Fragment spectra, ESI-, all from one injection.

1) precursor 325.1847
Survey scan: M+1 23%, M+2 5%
325.1847 100 C18H29O3S- precursor
239.0756 1
230.0257 2
216.0094 1
211.0430 1
198.0349 1
197.0271 14 C9H9O3S-
184.0189 1
183.0113 30 C8H7O3S-
175.9676 2
170.0029 1
147.9722 1
131.8751 1
115.9193 1
79.9556 1
61.9869 3
Composition C18H29O3S-; not identified further. Class: Benzene and substituted derivatives. Estimated probability 1.00. Observed at 0.8 min. CE 40.

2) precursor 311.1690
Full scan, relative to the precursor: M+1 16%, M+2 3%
311.1688 100 C17H27O3S- precursor
216.0099 3
198.0356 1
197.0273 3 C9H9O3S-
184.0193 5 C8H8O3S-•
183.0113 49 C8H7O3S-
170.0036 1
119.0491 1
79.9553 1
Likely formula C17H28O3S ([M-H]-, ion C17H27O3S-). Class: Benzene and substituted derivatives. Estimated probability 0.99. Observed at 0.9 min. CE 40.
Possible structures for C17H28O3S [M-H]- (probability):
  0.13 4-undecan-3-ylbenzenesulfonic acid, CCCCCCCCC(CC)c1ccc(S(=O)(=O)O)cc1
  0.11 4-undecan-6-ylbenzenesulfonic acid, CCCCCC(CCCCC)c1ccc(S(=O)(=O)O)cc1
  0.07 C11-LAS, CCCCCCC(CCCC)c1ccc(S(=O)(=O)O)cc1
  0.07 4-undecan-2-ylbenzenesulfonic acid, CCCCCCCCCC(C)c1ccc(S(=O)(=O)O)cc1
  0.62 not listed

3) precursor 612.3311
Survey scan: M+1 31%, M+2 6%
552.3106 35 C29H47NO7P- loss of C2H4O2
327.2334 100 C22H31O2-
283.2430 29 C21H31-
242.0804 8 C7H17NO6P-
229.1959 4 C17H25-
224.0688 3
168.0423 5 C4H11NO4P-
152.9949 5 C3H6O5P-
78.9575 18
71.0122 1
59.0123 6
lysophosphatidylcholine; LPC 22:6; C30H50NO7P; [M+HCOO]-. The chain is known only by its carbons and double bonds. Observed at 0.9 min. CE 40.

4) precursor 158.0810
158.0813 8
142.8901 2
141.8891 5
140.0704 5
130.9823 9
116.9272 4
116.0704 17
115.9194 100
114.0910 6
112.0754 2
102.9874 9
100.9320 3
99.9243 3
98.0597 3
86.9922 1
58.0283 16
Not annotated. Observed at 0.9 min. CE 40.

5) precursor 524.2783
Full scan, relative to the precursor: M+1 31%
524.2794 7 C27H43NO7P- precursor
327.2335 100 C22H31O2-
297.2211 1
283.2431 43 C21H31-
249.1857 2
229.1961 7 C17H25-
214.0483 13 C5H13NO6P-
196.0372 4 C5H11NO5P-
191.1785 1
177.1638 1
152.9947 1
140.0108 8 C2H7NO4P-
135.1167 1
117.0699 1
78.9575 21
69.0330 1
59.0124 8
lysophosphatidylethanolamine; LPE 22:6; C27H44NO7P; [M-H]-. Observed at 0.9 min. CE 40.

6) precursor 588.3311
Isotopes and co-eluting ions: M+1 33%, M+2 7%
528.3096 32 C27H47NO7P- loss of C2H4O2
437.1324 1
303.2330 100 C20H31O2-
259.2441 5
242.0809 5
224.0701 2
205.1957 2
168.0423 2
152.9948 3
100.9623 1
78.9576 10
59.0124 3
Level 3: LPC 20:4 | C28H50NO7P | [M+HCOO]-. Observed at 0.9 min. CE 40.

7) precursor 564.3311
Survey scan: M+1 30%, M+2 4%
504.3100 25 C25H47NO7P- loss of C2H4O2
279.2328 100 C18H31O2-
242.0801 3
168.0418 2
152.9945 2
78.9575 6
lysophosphatidylcholine; LPC 18:2; C26H50NO7P; [M+HCOO]-. Observed at 1.0 min. CE 40.

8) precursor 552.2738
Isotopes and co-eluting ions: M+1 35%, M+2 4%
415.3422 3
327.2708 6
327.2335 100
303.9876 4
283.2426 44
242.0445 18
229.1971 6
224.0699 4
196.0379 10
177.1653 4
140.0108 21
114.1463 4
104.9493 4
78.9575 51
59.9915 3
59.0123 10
Unknown. Observed at 1.0 min. CE 40.

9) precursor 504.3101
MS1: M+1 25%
504.3090 6 C25H47NO7P- precursor
279.2329 100 C18H31O2-
242.0803 3
224.0690 2
168.0424 1
78.9576 5
Likely formula C25H48NO7P ([M-H]-, ion C25H47NO7P-). Class: Glycerophospholipids. Estimated probability 0.99. Observed at 1.0 min. CE 40.
Possible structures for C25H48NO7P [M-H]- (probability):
  0.13 CCCCCC=CCC=CCCCCCCCC(=O)OCC(O)COP(=O)(O)OCCN(C)C (in silico)
  0.13 CCCCCC=CCC=CCCCCCCCC(=O)OC(CO)COP(=O)(O)OCCN(C)C
  0.74 not listed

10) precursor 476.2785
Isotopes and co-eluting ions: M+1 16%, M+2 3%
476.2803 6 C23H43NO7P- precursor
423.8083 1
373.6553 1
279.2329 100 C18H31O2-
261.2255 1
214.0491 3
140.0101 2
116.9029 1
78.9575 5
Lipid: LPE 18:2 (C23H44NO7P, [M-H]-). Observed at 1.0 min. CE 40.

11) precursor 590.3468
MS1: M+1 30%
530.3260 27 C27H49NO7P- loss of C2H4O2
443.2990 4
425.8535 4
305.2483 100 C20H33O2-
260.7068 4
226.8587 4
155.1177 4
74.0868 4
70.0140 5
70.0106 5
65.8852 5
Fragments are those of a lysophosphatidylcholine. Mass fits LPC 20:3, C28H52NO7P, as [M+HCOO]-. Double-bond position and branching are not determined. Observed at 1.1 min. CE 40.

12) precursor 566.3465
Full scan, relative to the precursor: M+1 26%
506.3252 26 C25H49NO7P- loss of C2H4O2
281.2484 100 C18H33O2-
242.0794 2
226.9263 1
168.0419 2
152.9944 1
78.9575 12
lysophosphatidylcholine; LPC 18:1; C26H52NO7P; [M+HCOO]-. The chain is known only by its carbons and double bonds. Observed at 1.2 min. CE 40.

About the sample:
Sample origin: Mus musculus
Mass spectrometer: Thermo Q Exactive Plus Orbitrap
Run details: method: negative ion mode, reversed phase C18; genotype: cardiomyocyte-specific Fgf21 knockout (aMHC-Cre); treatment: transverse aortic constriction; time: 8 weeks post-surgery; material: heart; surgery: TAC
Title: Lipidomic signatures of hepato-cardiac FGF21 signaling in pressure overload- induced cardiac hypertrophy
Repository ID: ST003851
